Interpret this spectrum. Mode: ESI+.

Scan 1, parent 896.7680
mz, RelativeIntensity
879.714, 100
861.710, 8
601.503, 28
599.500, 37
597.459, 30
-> Lipid: TG 54:6 (C57H98O6, [M+NH4]+). Only the total of carbons and double bonds is known. RT = 26.8 min

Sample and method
Organism: Homo sapiens
Instrument: LTQ Velos ETD
Clinical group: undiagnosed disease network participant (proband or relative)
Material: blood plasma
Method: LC-MS/MS lipidomics positive mode
Dataset: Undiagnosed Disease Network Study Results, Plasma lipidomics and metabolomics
